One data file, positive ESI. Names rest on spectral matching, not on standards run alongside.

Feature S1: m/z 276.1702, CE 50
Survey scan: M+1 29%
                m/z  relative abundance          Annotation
            84.0806                0.65           C5H10N+
            91.0541                1.00             C7H7+
           112.0755                0.15          C6H10NO+
           120.0806                0.65           C8H10N+
           130.0645                0.13            C9H8N+
           175.0862                0.35        C10H11N2O+
           186.1276                0.12 C13H16N+ loss of C2H6N2O2
           231.1491                0.23 C14H19N2O+ loss of CH3NO
           259.1439                0.79 C15H19N2O2+ loss of NH3
           276.1704                0.15 C15H22N3O2+ (precursor)
Result: C15H22N3O2+; most likely C15H21N3O2 as [M+H]+. No structure assigned. Likely class: Carboxylic acids and derivatives. tR 250 s.
Chance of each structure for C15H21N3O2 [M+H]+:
- 3-(4-aminobutyl)-6-benzylpiperazine-2,5-dione, NCCCCC1NC(=O)C(Cc2ccccc2)NC1=O: 0.17
- CC(C)(N)CC1NC(=O)C(Cc2ccccc2)NC1=O (in silico): 0.05
- something else: 0.78

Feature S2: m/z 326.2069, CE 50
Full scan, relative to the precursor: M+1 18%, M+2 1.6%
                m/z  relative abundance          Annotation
            70.0650                1.00            C4H8N+
            86.0963                0.07           C5H12N+
           116.0705                0.10         C5H10NO2+
           183.1490                0.21        C10H19N2O+
           229.1543                0.05 C11H21N2O3+ loss of C5H7NO
Result: C16H28N3O4+; most likely C16H27N3O4 as [M+H]+. No structure assigned. tR 252 s.
Chance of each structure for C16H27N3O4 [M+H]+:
- Pro-Ile-Pro, CCC(C)C(NC(=O)C1CCCN1)C(=O)N1CCCC1C(=O)O: 0.16
- Ile-Pro-Pro, CCC(C)C(N)C(=O)N1CCCC1C(=O)N1CCCC1C(=O)O: 0.08
- Pro-Leu-Pro, CC(C)CC(NC(=O)C1CCCN1)C(=O)N1CCCC1C(=O)O: 0.07
- something else: 0.69

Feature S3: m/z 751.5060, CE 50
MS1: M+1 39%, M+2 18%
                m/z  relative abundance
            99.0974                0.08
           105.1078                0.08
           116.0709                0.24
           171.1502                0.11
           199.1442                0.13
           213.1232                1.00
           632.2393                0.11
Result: No annotation. tR 251 s.

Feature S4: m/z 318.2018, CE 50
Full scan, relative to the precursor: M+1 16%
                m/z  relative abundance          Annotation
            55.0542                0.15             C4H7+
            60.0443                0.28           C2H6NO+
            72.0806                1.00           C4H10N+
            86.0963                0.69           C5H12N+
            87.0552                0.17          C3H7N2O+
           114.0912                0.14          C6H12NO+
           159.1125                0.45        C7H15N2O2+
           161.1584                0.08
           173.1276                0.44        C8H17N2O2+
           188.0716                0.14
Result: C14H28N3O5+; most likely C14H27N3O5 as [M+H]+. No structure assigned. tR 249 s.
Chance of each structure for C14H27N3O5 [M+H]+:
- Ser-Val-Leu, CC(C)CC(NC(=O)C(NC(=O)C(N)CO)C(C)C)C(=O)O: 0.12
- Ser-Leu-Val, CC(C)CC(NC(=O)C(N)CO)C(=O)NC(C(=O)O)C(C)C: 0.06
- Ser-Val-Ile, CCC(C)C(NC(=O)C(NC(=O)C(N)CO)C(C)C)C(=O)O: 0.04
- something else: 0.78

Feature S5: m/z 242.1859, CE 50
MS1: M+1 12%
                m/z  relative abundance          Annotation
            84.0806                0.63           C5H10N+
            85.0395                0.27          C3H5N2O+
            86.0963                0.42           C5H12N+
           112.0756                0.18          C6H10NO+
           113.1071                0.34          C6H13N2+
           141.1021                0.43         C7H13N2O+
           152.1432                0.16 C10H18N+ loss of C2H6N2O2
           197.1647                0.26 C11H21N2O+ loss of CH3NO
           225.1595                1.00 C12H21N2O2+ loss of NH3
           242.1861                0.21 C12H24N3O2+ (precursor)
Result: Ion formula C12H24N3O2+; adduct and structure open. tR 251 s.

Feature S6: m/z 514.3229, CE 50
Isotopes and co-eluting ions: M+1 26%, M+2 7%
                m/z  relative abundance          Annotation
            55.0541                0.04             C4H7+
            70.0650                1.00            C4H8N+
            72.0807                0.70           C4H10N+
            74.0600                0.11           C3H8NO+
           169.1334                0.16         C9H17N2O+
           171.1126                0.20        C8H15N2O2+
           171.1492                0.07         C9H19N2O+
           197.1288                0.10       C10H17N2O2+
           199.1075                0.16        C9H15N2O3+
           298.1762                0.13       C14H24N3O4+
Result: C24H44N5O7+; most likely C24H43N5O7 as [M+H]+. No structure assigned. Likely class: Polypeptides. tR 250 s.
Chance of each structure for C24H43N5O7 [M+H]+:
- CC(C)C(NC(=O)C(NC(=O)C(NC(=O)C1CCCN1C(=O)C(N)C(C)O)C(C)C)C(C)C)C(=O)O (in silico): 0.22
- something else: 0.78

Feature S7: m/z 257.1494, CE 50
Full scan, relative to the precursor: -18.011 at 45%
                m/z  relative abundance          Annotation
            70.0649                0.52            C4H8N+
            72.0807                0.12           C4H10N+
            98.0600                0.91           C5H8NO+
            98.0965                1.00           C6H12N+
            99.0632                0.10
           112.1123                0.20           C7H14N+
           126.0550                0.13          C6H8NO2+
           170.1372                0.19
           197.1282                0.10 C10H17N2O2+ loss of C2H4O2
           198.1317                0.31
Result: Ion formula C12H21N2O4+; adduct and structure open. Likely class: Carboxylic acids and derivatives. tR 251 s.
Chance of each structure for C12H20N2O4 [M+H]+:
- CCC(C)C(NC(=O)C1CCCN1C=O)C(=O)O (in silico): 0.06
- CC(C)CC(NC(=O)C1CCCN1C=O)C(=O)O (in silico): 0.04
- something else: 0.90

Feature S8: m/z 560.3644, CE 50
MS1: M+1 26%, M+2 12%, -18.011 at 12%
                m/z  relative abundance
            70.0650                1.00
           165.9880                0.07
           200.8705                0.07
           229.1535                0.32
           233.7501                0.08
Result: Unassigned. tR 250 s.

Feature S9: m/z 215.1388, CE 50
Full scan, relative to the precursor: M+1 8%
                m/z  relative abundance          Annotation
            70.0650                1.00 C4H8N+ pyrrolinium (proline/pyrrolidine immonium)
            72.0806                0.09 C4H10N+ valine immonium
            86.0964                0.03           C5H12N+
           116.0705                0.09 C5H10NO2+ from *NC(C(=O)O)C(C)C
           215.1392                0.03 C10H19N2O3+ (precursor)
Result: Putatively H-Pro-Val-OH (C10H18N2O3, [M+H]+): CC(C)C(NC(=O)C1CCCN1)C(=O)O. Class: Carboxylic acids and derivatives. tR 249 s.

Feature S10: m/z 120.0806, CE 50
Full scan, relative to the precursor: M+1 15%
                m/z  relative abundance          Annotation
            42.0338                0.02
            56.0494                0.03 C3H6N+ loss of C5H4
            74.0599                0.03
            77.0383                0.03 C6H5+ loss of C2H5N
            91.0541                0.06 C7H7+ loss of CH3N
            93.0697                0.11 C7H9+ loss of HCN
           103.0541                0.52 C8H7+ loss of NH3
           120.0806                1.00 C8H10N+ (precursor)
Result: Ion formula C8H10N+; adduct and structure open. May be an in-source fragment. tR 252 s.

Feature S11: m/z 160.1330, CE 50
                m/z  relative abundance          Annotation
            43.0177                0.08            C2H3O+
            44.9503                0.05
            55.0541                1.00             C4H7+
            59.0491                0.23            C3H7O+
            60.0806                0.87           C3H10N+
            80.9087                0.04
            80.9155                0.04
            83.0492                0.26 C5H7O+ loss of C3H11NO
           101.0595                0.76 C5H9O2+ loss of C3H9N
           160.1330                0.87 C8H18NO2+ (precursor)
Result: Ion formula C8H18NO2+; adduct and structure open. tR 248 s.

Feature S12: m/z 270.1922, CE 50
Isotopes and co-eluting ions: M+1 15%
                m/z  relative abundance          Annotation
            70.0649                0.12            C4H8N+
            86.0963                0.16           C5H12N+
            98.0600                0.48           C5H8NO+
           138.1275                0.11           C9H16N+
           141.1023                0.08         C7H13N2O+
           166.1229                0.13         C10H16NO+
           183.1492                0.47 C10H19N2O+ loss of C2H5N3O
           211.1440                1.00 C11H19N2O2+ loss of CH5N3
           253.1657                0.09 C12H21N4O2+ loss of NH3
           270.1924                0.34 C12H24N5O2+ (precursor)
Result: C12H24N5O2+; most likely C12H23N5O2 as [M+H]+. No structure assigned. Likely class: Carboxylic acids and derivatives. tR 249 s.
Chance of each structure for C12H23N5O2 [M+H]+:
- cyclo(L-Leu-Arg), CC(C)CC1NC(=O)C(CCCNC(=N)N)NC1=O: 0.44
- CCC(C)C1NC(=O)C(CCCNC(=N)N)NC1=O (in silico): 0.07
- something else: 0.49

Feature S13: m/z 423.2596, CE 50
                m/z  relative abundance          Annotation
            70.0650                1.00            C4H8N+
            86.0965                0.04
           116.0703                0.11         C5H10NO2+
           183.1492                0.05        C10H19N2O+
           213.1231                0.35       C10H17N2O3+
Result: C21H35N4O5+; most likely C21H34N4O5 as [M+H]+. No structure assigned. Likely class: Polypeptides. tR 248 s.
Chance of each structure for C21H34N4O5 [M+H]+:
- CC(C)CC(NC(=O)C1CCCN1)C(=O)N1CCCC1C(=O)N1CCCC1C(=O)O (in silico): 0.07
- CCC(C)C(NC(=O)C1CCCN1)C(=O)N1CCCC1C(=O)N1CCCC1C(=O)O (in silico): 0.06
- something else: 0.87

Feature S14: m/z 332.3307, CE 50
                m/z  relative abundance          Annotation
            58.0650                0.38            C3H8N+
            60.0443                0.07
            69.0697                0.04
            74.0599                0.07
            86.0963                0.41           C5H12N+
            91.0541                1.00             C7H7+
           173.1283                0.19
           187.1436                0.11
           240.2683                0.24 C16H34N+ loss of C7H8
           332.3308                0.36 C23H42N+ (precursor)
Result: C23H42N+; most likely C23H42N as [M]+. No structure assigned. Likely class: Benzene and substituted derivatives. tR 249 s.
Chance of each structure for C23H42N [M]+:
- benzyl-dodecyl-diethylazanium, CCCCCCCCCCCC[N+](CC)(CC)Cc1ccccc1: 0.23
- Benzyl-dimethyl-tetradecylammonium, CCCCCCCCCCCCCC[N+](C)(C)Cc1ccccc1: 0.07
- something else: 0.70

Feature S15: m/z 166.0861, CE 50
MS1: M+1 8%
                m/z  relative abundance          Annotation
           103.0541                0.15 C8H7+ loss of CH5NO2
           120.0806                1.00 C8H10N+ loss of CH2O2
Result: C9H11NO2, seen as [M+H]+. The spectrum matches Phenylalanine, c1cccc(CC(N)C(=O)O)c1 (MSI level 2). Compound class: Organic acids and derivatives / Carboxylic acids and derivatives. tR 249 s.

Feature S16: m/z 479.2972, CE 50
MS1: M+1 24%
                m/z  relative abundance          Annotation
            70.0651                0.36            C4H8N+
            86.0964                0.10           C5H12N+
            95.0605                0.16           C5H7N2+
           110.0712                1.00           C5H8N3+
           138.0668                0.06          C6H8N3O+
           178.1340                0.31         C10H16N3+
           223.1553                0.45        C11H19N4O+
           229.1550                0.11       C11H21N2O3+
           251.1502                0.17       C12H19N4O2+
           446.9366                0.08
Result: C23H39N6O5+; most likely C23H38N6O5 as [M+H]+. No structure assigned. Likely class: Polypeptides. tR 248 s.
Chance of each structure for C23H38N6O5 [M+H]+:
- CC(C)CC(NC(=O)C1CCCN1C(=O)C(CC(C)C)NC(=O)C(N)Cc1cnc[nH]1)C(=O)O (in silico): 0.08
- CCC(C)C(NC(=O)C1CCCN1C(=O)C(NC(=O)C(N)Cc1cnc[nH]1)C(C)CC)C(=O)O (in silico): 0.03
- CCC(C)C(NC(=O)C1CCCN1C(=O)C(CC(C)C)NC(=O)C(N)Cc1cnc[nH]1)C(=O)O (in silico): 0.03
- CCC(C)C(NC(=O)C(N)Cc1cnc[nH]1)C(=O)N1CCCC1C(=O)NC(CC(C)C)C(=O)O (in silico): 0.03
- something else: 0.83

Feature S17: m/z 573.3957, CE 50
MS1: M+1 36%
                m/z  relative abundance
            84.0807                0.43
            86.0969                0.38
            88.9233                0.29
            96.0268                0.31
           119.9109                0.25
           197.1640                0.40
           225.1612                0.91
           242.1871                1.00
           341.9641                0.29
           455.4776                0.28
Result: Unassigned. tR 250 s.

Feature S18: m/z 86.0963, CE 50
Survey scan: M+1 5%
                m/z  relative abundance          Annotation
            41.0385                0.25 C3H5+ loss of C2H7N
            42.0338                0.08 C2H4N+ loss of C3H8
            43.0541                0.37 C3H7+ loss of C2H5N
            44.0494                1.00 C2H6N+ loss of C3H6
            69.0698                0.12 C5H9+ loss of NH3
            86.0963                0.73 C5H12N+ (precursor)
Result: Ion formula C5H12N+; adduct and structure open. tR 250 s.

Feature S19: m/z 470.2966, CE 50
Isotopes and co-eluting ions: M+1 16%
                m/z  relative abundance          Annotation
            70.0650                1.00            C4H8N+
            72.0806                0.40           C4H10N+
            84.0808                0.05           C5H10N+
           127.0865                0.74         C6H11N2O+
           155.0812                0.62        C7H11N2O2+
           169.1334                0.06         C9H17N2O+
           209.1294                0.04
           226.1548                0.07       C11H20N3O2+
           237.8944                0.03
           254.1493                0.15       C12H20N3O3+
Result: Ion formula C22H40N5O6+; adduct and structure open. Likely class: Polypeptides. tR 250 s.

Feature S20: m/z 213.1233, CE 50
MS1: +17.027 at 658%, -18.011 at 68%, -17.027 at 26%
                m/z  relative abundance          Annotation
            58.0652                0.04
            70.0650                1.00            C4H8N+
            72.0807                0.17           C4H10N+
            84.0443                0.05           C4H6NO+
            86.0964                0.22           C5H12N+
           116.0708                0.08 C5H10NO2+ loss of C5H7NO
           213.1240                0.06 C10H17N2O3+ (precursor)
Result: Ion formula C10H17N2O3+; adduct and structure open. Likely class: Carboxylic acids and derivatives. May be an in-source fragment. tR 249 s.

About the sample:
Instrument: Thermo Orbitrap Exploris 240
Sample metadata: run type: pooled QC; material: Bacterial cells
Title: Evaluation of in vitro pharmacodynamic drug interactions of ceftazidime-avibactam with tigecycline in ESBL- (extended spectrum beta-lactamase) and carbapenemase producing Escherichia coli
